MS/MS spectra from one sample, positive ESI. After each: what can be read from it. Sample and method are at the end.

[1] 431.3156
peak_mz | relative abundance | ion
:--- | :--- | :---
67.0552 | 0.05 | C5H7+
75.0270 | 0.06 | 
81.0704 | 0.12 | C6H9+
95.0859 | 0.26 | C7H11+
97.1014 | 0.07 | C7H13+
107.0857 | 0.10 | C8H11+
109.1015 | 0.17 | C8H13+
118.0913 | 0.05 | 
119.0858 | 0.10 | C9H11+
121.0655 | 0.09 | C8H9O+
121.1012 | 0.09 | C9H13+
125.0968 | 0.07 | C8H13O+
133.1014 | 0.09 | C10H13+
135.0802 | 0.10 | C9H11O+
135.1171 | 0.08 | C10H15+
145.1010 | 0.07 | C11H13+
147.1170 | 0.07 | C11H15+
149.1323 | 0.13 | C11H17+
159.1176 | 0.12 | C12H15+
167.0577 | 0.06 | 
175.1117 | 0.23 | C12H15O+
203.1810 | 0.06 | 
244.2850 | 0.07 | 
363.3406 | 0.06 | 
369.2787 | 0.06 | C25H37O2+ (C2H6O2 lost)
395.2941 | 0.24 | C27H39O2+ (2 H2O lost)
413.3041 | 0.34 | C27H41O3+ (H2O lost)
431.3156 | 1.00 | C27H43O4+ precursor
Call: Ion C27H43O4+, likely [M+H]+ of C27H42O4; structure open. Eluted at 354 s.
Chance of each structure for C27H42O4 [M+H]+: 3beta-hydroxycholest-5-en-7-one-26-oate, CC(CCCC(C)C1CCC2C3C(=O)C=C4CC(O)CCC4(C)C3CCC12C)C(=O)O (0.41); CC(CCCC(C)C1CCC2C3CCC4CC(=O)C=C(O)C4(C)C3CCC12C)C(=O)O (0.07); CC1COC(C(C)C2CCC3C4CCC5C(=O)C(O)CCC5(C)C4CCC23C)C(=O)C1 (0.06); CC(CCCC(C)C1CCC2C3CCC4=CC(=O)C(O)CC4(C)C3CCC12C)C(=O)O (0.04); something else (0.42)

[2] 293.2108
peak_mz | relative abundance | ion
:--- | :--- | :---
57.0706 | 0.06 | C4H9+
81.0707 | 0.07 | C6H9+
95.0494 | 0.05 | C6H7O+
132.9618 | 0.06 | 
150.1362 | 0.06 | 
151.1113 | 0.29 | C10H15O+
219.1746 | 0.07 | C15H23O+ (C3H6O2 lost)
293.2105 | 1.00 | C18H29O3+ precursor
Call: Ion formula C18H29O3+; adduct and structure open. Eluted at 362 s.
Chance of each structure for C18H28O3 [M+H]+: 3-(3-hydroxy-1-adamantyl)pentan-3-yl prop-2-enoate, C=CC(=O)OC(CC)(CC)C12CC3CC(CC(O)(C3)C1)C2 (0.11); C=C(C)C(=O)OC12CC3CC(C1)CC(OC(C)(C)C)(C3)C2 (0.06); 3-(3,5-ditert-butylphenoxy)-2-methylpropanoic acid, CC(COc1cc(C(C)(C)C)cc(C(C)(C)C)c1)C(=O)O (0.06); CCOC(=O)C1(C)C=CCC2(C)C3CCOC3(C)CCC12 (0.06); something else (0.71)

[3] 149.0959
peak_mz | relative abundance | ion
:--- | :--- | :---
67.9355 | 0.06 | 
91.0546 | 0.07 | C7H7+ (C3H6O lost)
93.0702 | 0.21 | C7H9+ (C3H4O lost)
105.0699 | 0.06 | C8H9+ (C2H4O lost)
107.0855 | 0.07 | C8H11+ (C2H2O lost)
121.0285 | 0.20 | 
121.1010 | 0.21 | C9H13+ (CO lost)
126.9720 | 0.10 | 
130.0282 | 0.04 | 
144.9822 | 0.06 | 
149.0961 | 1.00 | C10H13O+ precursor
Call: Ion formula C10H13O+; adduct and structure open. Eluted at 362 s.

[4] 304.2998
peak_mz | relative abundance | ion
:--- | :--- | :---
58.0659 | 0.20 | C3H8N+
91.0547 | 0.55 | C7H7+
180.1017 | 0.04 | 
212.2374 | 0.28 | C14H30N+ (C7H8 lost)
267.7344 | 0.03 | 
304.2994 | 1.00 | C21H38N+ precursor
Call: Benzododecinium, CCCCCCCCCCCC[N+](C)(C)Cc1ccccc1 or a close isomer (C21H38N, [M]+). Eluted at 371 s.
Chance of each structure for C21H38N [M]+: Benzododecinium, CCCCCCCCCCCC[N+](C)(C)Cc1ccccc1 (0.97); something else (0.03)

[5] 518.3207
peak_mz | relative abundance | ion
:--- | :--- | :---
86.0969 | 0.14 | C5H12N+
104.1073 | 1.00 | C5H14NO+
146.9815 | 0.18 | C2H5NaO4P+
229.0947 | 0.04 | 
313.2721 | 0.08 | 
459.2492 | 0.32 | C21H41NaO7P+ (C3H9N lost)
Call: Lipid LPC 16:0 (C24H50NO7P, [M+Na]+), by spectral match. Eluted at 374 s.

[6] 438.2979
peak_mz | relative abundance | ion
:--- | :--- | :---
84.0815 | 0.11 | C5H10N+
155.0107 | 0.04 | C3H8O5P+
266.2838 | 1.00 | C18H36N+
267.2870 | 0.08 | 
284.2945 | 0.44 | C18H38NO+
364.2607 | 0.08 | C18H39NO4P+ (C3H6O2 lost)
420.2871 | 0.17 | C21H43NO5P+ (H2O lost)
438.2972 | 0.18 | C21H45NO6P+ precursor
Call: LPE O-16:1, C21H44NO6P, [M+H]+ (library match). Eluted at 380 s.

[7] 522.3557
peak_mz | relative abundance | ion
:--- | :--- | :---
56.0199 | 0.05 | 
60.0816 | 0.06 | C3H10N+
86.0972 | 0.13 | C5H12N+
104.1073 | 0.87 | C5H14NO+
124.9997 | 0.07 | C2H6O4P+
184.0731 | 1.00 | C5H15NO4P+
244.9901 | 0.05 | 
522.3557 | 0.20 | C26H53NO7P+ precursor
Call: Lipid: LPC 18:1 (C26H52NO7P, [M+H]+). Eluted at 383 s.

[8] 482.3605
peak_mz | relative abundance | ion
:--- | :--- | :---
86.0970 | 0.12 | C5H12N+
104.1073 | 1.00 | C5H14NO+
124.9998 | 0.07 | C2H6O4P+
184.0730 | 0.14 | C5H15NO4P+
482.3584 | 0.11 | C24H53NO6P+ precursor
Call: Lipid LPC O-16:0 (C24H52NO6P, [M+H]+), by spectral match. Eluted at 384 s.

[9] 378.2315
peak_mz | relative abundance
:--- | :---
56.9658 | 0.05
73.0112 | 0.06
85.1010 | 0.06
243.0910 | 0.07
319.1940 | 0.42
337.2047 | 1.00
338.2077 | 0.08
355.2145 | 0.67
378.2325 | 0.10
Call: Not annotated. Eluted at 390 s.

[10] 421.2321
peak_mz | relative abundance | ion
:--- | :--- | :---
51.0236 | 0.02 | C4H3+
52.9456 | 0.02 | 
55.9591 | 0.02 | 
146.9817 | 0.49 | C2H5NaO4P+
203.0447 | 0.08 | C6H13NaO4P+
221.0545 | 0.17 | C6H15NaO5P+
242.2385 | 0.03 | 
321.1434 | 0.33 | C12H27NaO6P+
413.4909 | 0.04 | 
421.2319 | 1.00 | C18H39NaO7P+ precursor
Call: Ion C18H39NaO7P+, likely [M+Na]+ of C18H39O7P; structure open. Eluted at 391 s.
Chance of each structure for C18H39O7P [M+Na]+: Tri(butoxyethyl)phosphate, CCCCOCCOP(=O)(OCCOCCCC)OCCOCCCC (0.17); something else (0.83)

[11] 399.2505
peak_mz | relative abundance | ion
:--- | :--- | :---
55.0550 | 0.27 | C4H7+
57.0706 | 1.00 | C4H9+ (*CCCC)
59.0499 | 0.07 | C3H7O+
64.0041 | 0.06 | 
83.0861 | 0.43 | C6H11+
84.0811 | 0.06 | 
98.9845 | 0.14 | H4O4P+
101.0965 | 0.48 | C6H13O+ (*CCOCCCC)
111.1175 | 0.07 | C8H15+
125.0004 | 0.11 | C2H6O4P+
131.9739 | 0.07 | 
143.0105 | 0.22 | C2H8O5P+
163.1465 | 0.07 | 
199.0727 | 0.97 | C6H16O5P+
233.8367 | 0.07 | 
299.1625 | 0.34 | C12H28O6P+ (*OP(=O)(OCCOCCCC)OCCOCCCC)
339.1573 | 0.07 | 
Call: Best structure, with high confidence: Tri(butoxyethyl)phosphate, CCCCOCCOP(=O)(OCCOCCCC)OCCOCCCC (C18H39O7P, [M+H]+). Eluted at 391 s.
Chance of each structure for C18H39O7P [M+H]+: Tri(butoxyethyl)phosphate, CCCCOCCOP(=O)(OCCOCCCC)OCCOCCCC (0.97); something else (0.03)

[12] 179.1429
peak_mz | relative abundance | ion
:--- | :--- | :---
55.0549 | 0.05 | C4H7+
56.9655 | 0.08 | 
58.0658 | 0.08 | 
67.0549 | 0.28 | C5H7+
69.0705 | 0.06 | C5H9+
79.0548 | 0.06 | C6H7+
81.0704 | 0.61 | C6H9+ (C6H10O lost)
91.0546 | 0.13 | C7H7+ (C5H12O lost)
93.0702 | 0.13 | C7H9+ (C5H10O lost)
95.0859 | 0.46 | C7H11+ (C5H8O lost)
97.0649 | 0.03 | C6H9O+ (C6H10 lost)
97.9917 | 0.04 | 
105.0702 | 0.12 | C8H9+ (C4H10O lost)
107.0855 | 0.07 | C8H11+ (C4H8O lost)
109.1015 | 0.18 | C8H13+ (C4H6O lost)
116.0021 | 0.04 | 
119.0492 | 0.16 | 
119.0858 | 0.16 | C9H11+ (C3H8O lost)
121.1012 | 0.10 | C9H13+ (C3H6O lost)
123.1167 | 0.09 | C9H15+ (C3H4O lost)
133.1013 | 0.14 | C10H13+ (C2H6O lost)
135.1165 | 0.12 | C10H15+ (C2H4O lost)
137.1321 | 0.06 | C10H17+ (C2H2O lost)
155.9743 | 0.08 | 
161.1324 | 0.49 | C12H17+ (H2O lost)
162.1361 | 0.06 | 
175.0278 | 0.03 | 
179.1427 | 1.00 | C12H19O+ precursor
Call: Ion formula C12H19O+; adduct and structure open. Eluted at 392 s.

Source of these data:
Sample origin: Rattus norvegicus
MS platform: Q Exactive
Sample metadata: method: C18 reverse phase, positive mode, Q Exactive; extract: methanol-water methanol-water (1:1); time: time point 4; latitude and longitude as deposited: 42.06 N, 87.67 W; strain: Sprague Dawley; sleep: sleep deprivation; material: feces; treatment: prebiotic diet (GOS and polydextrose)
Study: ONR Primary - Stool and Plasma
